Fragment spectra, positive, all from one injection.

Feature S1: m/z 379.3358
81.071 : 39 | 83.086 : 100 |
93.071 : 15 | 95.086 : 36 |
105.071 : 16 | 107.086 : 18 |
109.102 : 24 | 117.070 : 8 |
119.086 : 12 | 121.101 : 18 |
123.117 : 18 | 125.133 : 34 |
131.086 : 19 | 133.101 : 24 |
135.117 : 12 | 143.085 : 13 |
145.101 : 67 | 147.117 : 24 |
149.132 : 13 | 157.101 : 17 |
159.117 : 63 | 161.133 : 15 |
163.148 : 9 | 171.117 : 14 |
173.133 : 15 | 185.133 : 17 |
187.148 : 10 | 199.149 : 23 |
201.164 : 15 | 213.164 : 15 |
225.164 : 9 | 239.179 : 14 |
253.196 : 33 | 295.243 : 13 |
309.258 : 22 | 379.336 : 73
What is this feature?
Ion formula C28H43+; adduct and structure open. Class: Steroids and steroid derivatives. RT = 389 s

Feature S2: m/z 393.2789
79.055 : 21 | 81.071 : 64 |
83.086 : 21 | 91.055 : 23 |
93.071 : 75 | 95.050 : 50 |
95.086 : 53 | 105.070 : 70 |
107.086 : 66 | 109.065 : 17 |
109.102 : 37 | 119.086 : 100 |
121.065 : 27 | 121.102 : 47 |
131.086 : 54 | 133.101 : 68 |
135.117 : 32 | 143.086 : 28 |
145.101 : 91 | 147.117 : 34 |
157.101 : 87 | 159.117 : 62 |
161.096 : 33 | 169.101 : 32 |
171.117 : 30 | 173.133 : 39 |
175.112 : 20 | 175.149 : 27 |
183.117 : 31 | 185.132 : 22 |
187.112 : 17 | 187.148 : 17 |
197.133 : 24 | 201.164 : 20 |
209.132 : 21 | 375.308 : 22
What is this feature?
Assigned ions: 157.101 C12H13+, 145.101 C11H13+, 133.101 C10H13+, 119.086 C9H11+, 105.070 C8H9+, 93.071 C7H9+. C27H37O2+; most likely C27H36O2 as [M+H]+. No structure assigned. Class: Prenol lipids. RT = 423 s.
Structure candidates for C27H36O2 [M+H]+, most likely first: 3-hydroxy-10'-apo-alpha-carotenal, CC(C=CC=O)=CC=CC=C(C)C=CC=C(C)C=CC1C(C)=CC(O)CC1(C)C 37%; not listed 63%

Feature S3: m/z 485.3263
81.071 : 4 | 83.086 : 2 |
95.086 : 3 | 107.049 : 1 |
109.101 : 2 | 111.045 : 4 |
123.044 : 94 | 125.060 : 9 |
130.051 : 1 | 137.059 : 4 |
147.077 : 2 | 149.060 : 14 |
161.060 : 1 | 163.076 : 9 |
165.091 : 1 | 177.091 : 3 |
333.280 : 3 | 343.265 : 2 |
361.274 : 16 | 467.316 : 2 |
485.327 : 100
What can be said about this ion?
Fragments: 361.274 C23H37O3+, 149.060 C9H9O2+, 123.044 C7H7O2+. Ion formula C30H45O5+; adduct and structure open. RT = 401 s

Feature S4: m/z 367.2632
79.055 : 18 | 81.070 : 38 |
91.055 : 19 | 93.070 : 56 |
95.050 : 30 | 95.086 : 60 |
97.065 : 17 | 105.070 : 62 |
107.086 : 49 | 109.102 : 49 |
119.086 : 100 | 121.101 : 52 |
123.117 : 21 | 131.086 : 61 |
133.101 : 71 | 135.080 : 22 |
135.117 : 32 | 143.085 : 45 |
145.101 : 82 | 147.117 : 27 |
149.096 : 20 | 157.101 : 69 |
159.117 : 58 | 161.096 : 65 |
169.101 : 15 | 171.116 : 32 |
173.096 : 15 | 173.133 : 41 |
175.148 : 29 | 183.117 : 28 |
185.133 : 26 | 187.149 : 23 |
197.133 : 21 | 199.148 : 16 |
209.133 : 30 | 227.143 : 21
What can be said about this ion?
Ion formula C25H35O2+; adduct and structure open. RT = 411 s

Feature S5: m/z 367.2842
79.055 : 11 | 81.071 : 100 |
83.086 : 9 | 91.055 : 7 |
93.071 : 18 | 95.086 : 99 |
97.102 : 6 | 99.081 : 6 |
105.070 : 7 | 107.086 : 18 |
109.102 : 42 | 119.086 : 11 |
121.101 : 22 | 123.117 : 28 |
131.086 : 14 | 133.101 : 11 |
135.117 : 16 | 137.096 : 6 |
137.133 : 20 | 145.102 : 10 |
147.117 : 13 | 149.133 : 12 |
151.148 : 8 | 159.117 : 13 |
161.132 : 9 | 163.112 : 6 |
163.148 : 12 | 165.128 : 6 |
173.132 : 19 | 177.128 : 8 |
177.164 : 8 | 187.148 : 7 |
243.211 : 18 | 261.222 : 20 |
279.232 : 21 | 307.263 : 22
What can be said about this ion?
Fragment formulas: 123.117 C9H15+, 109.102 C8H13+, 95.086 C7H11+, 81.071 C6H9+. Ion formula C22H39O4+; adduct and structure open. RT = 425 s

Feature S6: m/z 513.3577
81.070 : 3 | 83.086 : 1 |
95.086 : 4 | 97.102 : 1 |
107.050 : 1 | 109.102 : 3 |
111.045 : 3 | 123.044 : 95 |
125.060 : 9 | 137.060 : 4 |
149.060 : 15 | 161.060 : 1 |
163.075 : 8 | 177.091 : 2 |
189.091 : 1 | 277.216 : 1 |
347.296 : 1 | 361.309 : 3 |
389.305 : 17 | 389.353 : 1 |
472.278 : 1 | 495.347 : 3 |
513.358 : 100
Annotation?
Ion formula C32H49O5+; adduct and structure open. RT = 427 s

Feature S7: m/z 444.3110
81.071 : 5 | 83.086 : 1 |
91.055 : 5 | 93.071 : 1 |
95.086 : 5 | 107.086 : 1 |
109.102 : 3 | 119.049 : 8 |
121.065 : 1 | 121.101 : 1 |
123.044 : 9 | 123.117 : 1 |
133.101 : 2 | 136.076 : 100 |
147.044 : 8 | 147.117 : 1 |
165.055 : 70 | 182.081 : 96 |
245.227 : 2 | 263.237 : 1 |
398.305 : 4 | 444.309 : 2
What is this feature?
Lipid FA 18:2 amide of tyrosine (C27H41NO4, [M+H]+), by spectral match. The chain is known only by its carbons and double bonds. Belongs to N-acyl amide. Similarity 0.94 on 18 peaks. RT = 411 s

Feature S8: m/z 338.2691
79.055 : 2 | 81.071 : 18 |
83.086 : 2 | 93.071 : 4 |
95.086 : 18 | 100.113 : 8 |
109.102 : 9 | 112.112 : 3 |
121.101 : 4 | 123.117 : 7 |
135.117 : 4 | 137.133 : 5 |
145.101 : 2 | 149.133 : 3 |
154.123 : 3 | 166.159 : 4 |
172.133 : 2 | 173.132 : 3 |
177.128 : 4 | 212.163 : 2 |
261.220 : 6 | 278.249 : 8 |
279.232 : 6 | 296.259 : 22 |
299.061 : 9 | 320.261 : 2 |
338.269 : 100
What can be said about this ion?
Ion formula C20H36NO3+; adduct and structure open. RT = 398 s

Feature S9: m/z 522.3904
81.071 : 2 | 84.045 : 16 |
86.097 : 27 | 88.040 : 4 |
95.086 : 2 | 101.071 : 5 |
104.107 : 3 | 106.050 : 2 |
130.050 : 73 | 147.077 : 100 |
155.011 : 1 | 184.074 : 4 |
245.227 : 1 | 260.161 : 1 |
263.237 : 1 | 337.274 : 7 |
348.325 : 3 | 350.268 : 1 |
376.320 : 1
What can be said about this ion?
Main product ions: 147.077 C5H11N2O3+, 130.050 C5H8NO3+, 86.097 C5H12N+. C29H52N3O5+; most likely C29H51N3O5 as [M+H]+. No structure assigned. Class: Carboxylic acids and derivatives. RT = 402 s

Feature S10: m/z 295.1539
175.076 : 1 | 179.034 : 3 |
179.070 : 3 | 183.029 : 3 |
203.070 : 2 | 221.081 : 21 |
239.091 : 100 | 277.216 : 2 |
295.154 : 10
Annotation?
Fragments: 239.091 C12H15O5+, 221.081 C12H13O4+. C16H23O5+; most likely C16H22O5 as [M+H]+. No structure assigned. RT = 424 s

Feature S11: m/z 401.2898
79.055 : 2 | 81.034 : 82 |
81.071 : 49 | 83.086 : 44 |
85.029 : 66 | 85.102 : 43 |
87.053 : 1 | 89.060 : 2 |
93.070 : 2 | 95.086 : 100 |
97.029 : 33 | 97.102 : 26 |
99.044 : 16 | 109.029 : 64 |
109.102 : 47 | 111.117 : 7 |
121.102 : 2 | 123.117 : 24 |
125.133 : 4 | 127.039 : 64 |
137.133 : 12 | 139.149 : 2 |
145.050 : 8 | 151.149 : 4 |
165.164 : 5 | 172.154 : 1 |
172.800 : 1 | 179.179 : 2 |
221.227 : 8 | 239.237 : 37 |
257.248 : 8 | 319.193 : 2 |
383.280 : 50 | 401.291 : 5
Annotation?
Ion formula C22H41O6+; adduct and structure open. RT = 424 s

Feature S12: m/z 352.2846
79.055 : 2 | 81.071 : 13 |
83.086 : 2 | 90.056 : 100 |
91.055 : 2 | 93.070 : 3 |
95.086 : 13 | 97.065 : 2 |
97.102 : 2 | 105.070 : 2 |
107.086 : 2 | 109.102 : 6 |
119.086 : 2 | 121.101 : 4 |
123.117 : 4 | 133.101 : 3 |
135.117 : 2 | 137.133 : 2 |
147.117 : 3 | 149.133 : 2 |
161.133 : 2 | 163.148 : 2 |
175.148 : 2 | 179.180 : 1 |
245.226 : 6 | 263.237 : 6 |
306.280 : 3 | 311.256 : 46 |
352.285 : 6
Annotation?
Fragment formulas: 245.226 C18H29+, 109.102 C8H13+, 95.086 C7H11+, 90.056 C3H8NO2+, 81.071 C6H9+. Ion formula C21H38NO3+; adduct and structure open. Class: Carboxylic acids and derivatives. RT = 416 s

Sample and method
Source: Mus musculus
Mass spectrometer: Q Exactive
Method: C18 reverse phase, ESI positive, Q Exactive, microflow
Extract: methanol-water (4:1)
Material: feces
Project: 09182020 Mouse diet study microflow
Accession: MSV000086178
